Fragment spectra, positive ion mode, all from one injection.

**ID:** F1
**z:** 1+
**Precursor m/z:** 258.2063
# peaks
241.180=37
226.180=999 (C13H24NO2+)
223.169=65 (C14H23O2+)
208.170=106 (C13H22NO+)
198.185=42 (C12H24NO+)
181.159=104 (C12H21O+)
180.175=260 (C12H22N+)
173.133=89 (C13H17+)
163.148=235 (C12H19+)
131.086=37
121.101=77 (C9H13+)
107.086=91 (C8H11+)
97.102=66 (C7H13+)
97.065=44 (C6H9O+)
95.086=101 (C7H11+)
93.070=53 (C7H9+)
83.086=85 (C6H11+)
81.071=113 (C6H9+)
//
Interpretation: Likely formula C14H27NO3 ([M+H]+, ion C14H28NO3+). Likely class: Fatty Acyls. Confidence 0.99. RT 542 s.
Structure candidates for C14H27NO3 [M+H]+, most likely first: 9% COC(=O)CCCCCCCCCCCC(N)=O (in silico); 3% 14-amino-14-oxotetradecanoic acid, NC(=O)CCCCCCCCCCCCC(=O)O (in silico); 88% something else

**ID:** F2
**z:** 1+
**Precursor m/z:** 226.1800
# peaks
226.180=999 (precursor)
208.169=182 (C13H22NO+)
198.185=116 (C12H24NO+)
181.159=115 (C12H21O+)
180.175=831 (C12H22N+)
163.148=348 (C12H19+)
162.007=271
143.997=167
124.112=99 (C8H14N+)
121.101=207 (C9H13+)
107.086=200 (C8H11+)
97.102=183 (C7H13+)
95.086=259 (C7H11+)
93.070=124 (C7H9+)
91.055=299 (C7H7+)
84.960=226
83.086=250 (C6H11+)
81.071=280 (C6H9+)
//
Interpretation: The ion is C13H24NO2+. Confidence 1.00. RT 543 s.
Structure candidates, most likely first: 7% 13-amino-13-oxotridecanoic acid, NC(=O)CCCCCCCCCCCC(=O)O as [M+H-H2O]+ (in silico); 4% 12-cyanododecanoic acid, N#CCCCCCCCCCCCC(=O)O as [M+H]+; 89% something else

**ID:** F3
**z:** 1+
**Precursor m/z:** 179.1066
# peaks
179.107=999 (precursor)
161.096=486 (C11H13O+)
155.975=23
146.962=18
143.086=77 (C11H11+)
137.096=994 (C9H13O+)
136.089=25
133.101=228 (C10H13+)
128.951=17
121.101=24
121.065=18
119.086=49 (C9H11+)
109.102=80 (C8H13+)
109.065=31
105.070=42 (C8H9+)
95.086=93 (C7H11+)
93.070=25
91.055=27
//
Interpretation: Likely formula C11H14O2 ([M+H]+, ion C11H15O2+). Likely class: Organooxygen compounds. Confidence 0.82. RT 557 s.
Structure candidates for C11H14O2 [M+H]+, most likely first: 16% 3-acetyl-2,4,4-trimethylcyclohexa-2,5-dien-1-one, CC(=O)C1=C(C)C(=O)C=CC1(C)C; 10% 2,6-dimethyl-6-(2-oxopropyl)cyclohexa-2,4-dien-1-one, CC(=O)CC1(C)C=CC=C(C)C1=O; 7% 5-acetyl-4,6,6-trimethylcyclohexa-2,4-dien-1-one, CC(=O)C1=C(C)C=CC(=O)C1(C)C; 67% something else

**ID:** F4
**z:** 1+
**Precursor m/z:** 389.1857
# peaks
123.071=16
122.068=46
121.065=72 (C8H9O+)
119.049=18
107.077=138
106.074=568
105.070=999 (C8H9+)
103.055=18
95.050=14
93.070=31
81.034=12
80.058=11
79.055=27
//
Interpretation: Formula only (level 4): C24H24N2O3, [M+H]+. RT 537 s.

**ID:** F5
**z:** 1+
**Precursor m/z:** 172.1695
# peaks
172.170=999 (precursor)
148.977=11
130.967=11
130.123=7
116.107=29 (C6H14NO+)
109.102=11 (C8H13+)
102.092=123 (C5H12NO+)
100.076=8
95.086=8
88.076=220 (C4H10NO+)
85.101=8
81.070=7
//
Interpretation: Likely formula C10H21NO ([M+H]+, ion C10H22NO+). Confidence 0.98. RT 538 s.
Structure candidates for C10H21NO [M+H]+, most likely first: 12% Decanamide, CCCCCCCCCC(N)=O; 7% N,N-Dimethyloctanamide, CCCCCCCC(=O)N(C)C; 81% something else

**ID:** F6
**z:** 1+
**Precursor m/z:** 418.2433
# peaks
401.219=260 (C20H33O8+)
401.172=200
387.193=189
345.110=808
331.131=438
329.159=105
289.048=206
231.078=129
227.047=78
201.112=999 (C10H17O4+)
183.102=245 (C10H15O3+)
175.016=388
147.065=294 (C6H11O4+)
129.055=494 (C6H9O3+)
119.050=164 (C8H7O+)
111.045=442 (C6H7O2+)
101.060=260 (C5H9O2+)
83.050=88 (C5H7O+)
//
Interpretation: The ion is C20H36NO8+. Confidence 1.00. RT 569 s.

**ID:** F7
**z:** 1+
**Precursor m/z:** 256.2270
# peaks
256.228=254 (precursor)
221.190=376 (C15H25O+)
203.179=632 (C15H23+)
161.133=141 (C12H17+)
147.117=243
139.112=215 (C9H15O+)
137.132=154 (C10H17+)
133.101=242 (C10H13+)
123.117=234 (C9H15+)
121.101=434 (C9H13+)
119.086=173 (C9H11+)
111.117=222 (C8H15+)
109.102=497 (C8H13+)
107.086=167 (C8H11+)
97.102=658 (C7H13+)
95.086=999 (C7H11+)
83.086=446 (C6H11+)
81.070=769 (C6H9+)
//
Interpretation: The ion is C15H30NO2+. Confidence 0.99. RT 575 s.

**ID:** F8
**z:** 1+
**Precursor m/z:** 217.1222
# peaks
217.123=494 (precursor)
199.112=285 (C14H15O+)
189.128=345 (C13H17O+)
175.112=126 (C12H15O+)
173.133=115 (C13H17+)
171.117=677 (C13H15+)
157.101=545 (C12H13+)
156.094=204 (C12H12+•)
142.078=85
131.086=83 (C10H11+)
111.044=999 (C6H7O2+)
97.102=148 (C7H13+)
91.022=84
90.977=139
83.086=84 (C6H11+)
83.050=98 (C5H7O+)
80.948=526
77.006=251
//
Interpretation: The ion is C14H17O2+. Confidence 0.99. RT 533 s.

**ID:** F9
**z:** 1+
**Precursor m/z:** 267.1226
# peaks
249.184=30
147.065=106 (C6H11O4+)
129.055=105 (C6H9O3+)
121.065=999 (C8H9O+)
119.049=518 (C8H7O+)
111.045=113 (C6H7O2+)
105.070=85 (C8H9+)
99.044=32
95.086=28
95.050=32
93.070=376 (C7H9+)
91.055=106 (C7H7+)
91.039=62 (C3H7O3+)
87.045=44 (C4H7O2+)
85.029=130 (C4H5O2+)
83.050=141 (C5H7O+)
81.071=24
81.034=59 (C5H5O+)
//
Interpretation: The ion is C14H19O5+. Confidence 0.97. RT 532 s.

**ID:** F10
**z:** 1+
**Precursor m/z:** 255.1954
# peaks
255.194=154 (precursor)
237.185=999 (C15H25O2+)
219.174=419 (C15H23O+)
201.164=138 (C15H21+)
191.179=685 (C14H23+)
179.143=251 (C12H19O+)
177.164=275 (C13H21+)
175.148=135 (C13H19+)
161.132=249 (C12H17+)
151.112=182 (C10H15O+)
137.096=192 (C9H13O+)
135.117=271 (C10H15+)
121.101=408 (C9H13+)
113.060=177 (C6H9O2+)
109.102=627 (C8H13+)
107.086=391 (C8H11+)
95.086=310 (C7H11+)
85.065=128 (C5H9O+)
//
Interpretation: The ion is C15H27O3+. Confidence 1.00. RT 550 s.

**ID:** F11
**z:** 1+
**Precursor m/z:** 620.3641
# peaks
585.327=182
567.317=212 (C30H47O10+)
549.305=105
415.233=615 (C21H35O8+)
397.223=496 (C21H33O7+)
379.213=81
245.138=95 (C12H21O5+)
227.128=999 (C12H19O4+)
189.112=322 (C9H17O4+)
171.101=156 (C9H15O3+)
153.091=156 (C9H13O2+)
143.107=44 (C8H15O2+)
135.081=68 (C9H11O+)
125.096=428 (C8H13O+)
107.086=63 (C8H11+)
97.102=276 (C7H13+)
89.060=89 (C4H9O2+)
83.086=70 (C6H11+)
//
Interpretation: Tentative composition C30H54NO12+. RT 576 s.

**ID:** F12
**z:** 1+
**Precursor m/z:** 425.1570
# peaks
425.157=999 (precursor)
289.105=185 (C14H18NaO5+)
288.923=40
267.123=24
220.934=77
153.052=16
137.059=15
131.070=14
123.080=7
123.042=17
119.049=655 (C8H7O+)
113.060=19
109.065=10
95.086=7
95.050=8
93.070=10
91.055=16
90.977=83
//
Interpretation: Likely formula C22H26O7 ([M+Na]+, ion C22H26NaO7+). Likely class: Benzene and substituted derivatives. Confidence 0.98. RT 514 s.

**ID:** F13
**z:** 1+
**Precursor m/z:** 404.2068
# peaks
267.124=37
249.113=26
147.065=86 (C6H11O4+)
129.055=65 (C6H9O3+)
123.081=36
121.065=452 (C8H9O+)
120.053=238
119.049=439 (C8H7O+)
113.061=54 (C6H9O2+)
111.045=48 (C6H7O2+)
109.065=25
105.070=999 (C8H9+)
99.045=29
97.066=37
95.050=41 (C6H7O+)
93.070=140 (C7H9+)
91.055=37
83.050=53 (C5H7O+)
//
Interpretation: Likely formula C22H26O6 ([M+NH4]+, ion C22H30NO6+). Confidence 0.94. RT 509 s.
Structure candidates for C22H26O6 [M+NH4]+, most likely first: 38% Cc1ccc(C2OC3COC(c4ccc(C)cc4)OC3C(C(O)CO)O2)cc1; 7% Cc1ccc(C2OCC(C(O)C(O)C3COC(c4ccc(C)cc4)O3)O2)cc1; 4% Cc1ccccc1C1OC2COC(c3ccccc3C)OC2C(C(O)CO)O1; 4% Cc1ccc(C2OCC(C3OC(c4ccc(C)cc4)OC3C(O)CO)O2)cc1; 3% Cc1cccc(C2OC3COC(c4cccc(C)c4)OC3C(C(O)CO)O2)c1; 44% something else

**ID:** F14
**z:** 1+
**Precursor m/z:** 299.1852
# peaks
281.177=72 (C16H25O4+)
153.127=459 (C10H17O+)
147.065=245 (C6H11O4+)
135.117=381 (C10H15+)
135.044=148 (C8H7O2+)
129.055=585 (C6H9O3+)
123.081=70 (C8H11O+)
111.081=72 (C7H11O+)
111.044=999 (C6H7O2+)
109.102=106 (C8H13+)
107.086=175 (C8H11+)
101.060=899 (C5H9O2+)
97.065=126 (C6H9O+)
95.086=142 (C7H11+)
93.070=122 (C7H9+)
83.086=66 (C6H11+)
83.050=262 (C5H7O+)
81.071=101 (C6H9+)
//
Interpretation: The ion is C16H27O5+. Confidence 1.00. RT 508 s.

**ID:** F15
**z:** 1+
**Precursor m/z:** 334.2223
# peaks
317.196=127
299.185=317
281.175=274
171.138=655 (C10H19O2+)
153.127=750 (C10H17O+)
147.065=543 (C6H11O4+)
135.117=448 (C10H15+)
129.055=790 (C6H9O3+)
111.081=44 (C7H11O+)
111.044=999 (C6H7O2+)
109.102=42 (C8H13+)
107.086=84 (C8H11+)
101.060=725 (C5H9O2+)
97.065=92 (C6H9O+)
95.086=77 (C7H11+)
93.070=68 (C7H9+)
83.050=180 (C5H7O+)
81.071=58 (C6H9+)
//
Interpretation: Likely formula C16H28O6 ([M+NH4]+, ion C16H32NO6+). Confidence 0.99. RT 507 s.
Structure candidates for C16H28O6 [M+NH4]+, most likely first: 17% O=C(O)CCCCCCCCCOC(=O)CCCCC(=O)O (in silico); 83% something else

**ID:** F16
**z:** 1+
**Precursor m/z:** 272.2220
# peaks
254.211=999 (C15H28NO2+)
236.201=99
226.216=46 (C14H28NO+)
218.190=42 (C15H24N+)
209.190=49 (C14H25O+)
208.206=225 (C14H26N+)
191.179=89 (C14H23+)
166.159=54 (C11H20N+)
152.143=92 (C10H18N+)
138.128=60 (C9H16N+)
135.117=87 (C10H15+)
121.101=85 (C9H13+)
109.102=108 (C8H13+)
97.102=43 (C7H13+)
95.086=142 (C7H11+)
93.070=43 (C7H9+)
83.086=57 (C6H11+)
81.071=76 (C6H9+)
//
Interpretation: Likely formula C15H29NO3 ([M+H]+, ion C15H30NO3+). Confidence 0.98. RT 526 s.
Structure candidates for C15H29NO3 [M+H]+, most likely first: 16% 15-amino-15-oxopentadecanoic acid, NC(=O)CCCCCCCCCCCCCC(=O)O (in silico); 84% something else

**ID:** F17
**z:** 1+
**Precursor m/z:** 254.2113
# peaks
254.212=999 (precursor)
236.200=171
208.206=522 (C14H26N+)
191.179=135 (C14H23+)
166.159=100 (C11H20N+)
152.144=205 (C10H18N+)
149.132=86 (C11H17+)
138.128=172 (C9H16N+)
135.117=232 (C10H15+)
124.112=103 (C8H14N+)
121.101=179 (C9H13+)
109.102=260 (C8H13+)
107.086=122 (C8H11+)
97.102=108 (C7H13+)
95.086=382 (C7H11+)
93.070=136 (C7H9+)
83.086=172 (C6H11+)
81.071=207 (C6H9+)
//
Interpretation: The ion is C15H28NO2+. Confidence 0.99. RT 525 s.

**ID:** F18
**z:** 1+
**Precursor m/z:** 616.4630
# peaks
599.436=24
447.345=22
309.227=26
291.217=30
233.175=195 (C12H25O4+)
177.112=22
175.133=388 (C9H19O3+)
157.122=23
133.086=72 (C6H13O3+)
117.091=999 (C6H13O2+)
115.076=179 (C6H11O2+)
102.068=34
101.097=32
99.081=47 (C6H11O+)
97.065=34
89.060=92 (C4H9O2+)
87.045=42 (C4H7O2+)
80.055=23
//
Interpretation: [M+NH4]+ of C30H62O11: PPG (10), CC(O)COC(C)COC(C)COC(C)COC(C)COC(C)COC(C)COC(C)COC(C)COC(C)CO, or an isomer much like it. Likely class: Organooxygen compounds. Confidence 0.94. RT 545 s.
Structure candidates for C30H62O11 [M+NH4]+, most likely first: 48% PPG (10), CC(O)COC(C)COC(C)COC(C)COC(C)COC(C)COC(C)COC(C)COC(C)COC(C)CO; 10% CC(O)COC(C)COC(C)COC(C)COC(C)COCC(C)OCC(C)OCC(C)OCC(C)OCC(C)O; 42% something else

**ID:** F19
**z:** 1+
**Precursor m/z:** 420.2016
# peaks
283.118=76 (C14H19O6+)
265.107=189 (C14H17O5+)
147.065=102 (C6H11O4+)
137.060=77 (C8H9O2+)
129.055=82 (C6H9O3+)
119.049=999 (C8H7O+)
111.045=30
109.065=18
105.070=28
99.044=10
93.070=19
91.055=31
85.029=13
83.050=23
81.034=11
//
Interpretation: Likely formula C22H26O7 ([M+NH4]+, ion C22H30NO7+). Likely class: Benzene and substituted derivatives. Confidence 0.98. RT 530 s.

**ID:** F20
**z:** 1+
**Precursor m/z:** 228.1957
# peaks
228.196=109 (precursor)
211.169=78 (C13H23O2+)
193.159=260 (C13H21O+)
175.148=692 (C13H19+)
151.148=89 (C11H19+)
147.117=110 (C11H15+)
137.096=77
133.101=201 (C10H13+)
119.086=164 (C9H11+)
111.081=98 (C7H11O+)
109.102=610 (C8H13+)
107.086=87 (C8H11+)
97.102=268 (C7H13+)
97.065=89 (C6H9O+)
95.086=999 (C7H11+)
93.070=118 (C7H9+)
83.086=318 (C6H11+)
81.070=408 (C6H9+)
//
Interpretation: The ion is C13H26NO2+. Likely class: Fatty Acyls. Confidence 1.00. RT 559 s.

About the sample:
Acquired on: Q Exactive
Run type: blank
Method: positive mode
Study: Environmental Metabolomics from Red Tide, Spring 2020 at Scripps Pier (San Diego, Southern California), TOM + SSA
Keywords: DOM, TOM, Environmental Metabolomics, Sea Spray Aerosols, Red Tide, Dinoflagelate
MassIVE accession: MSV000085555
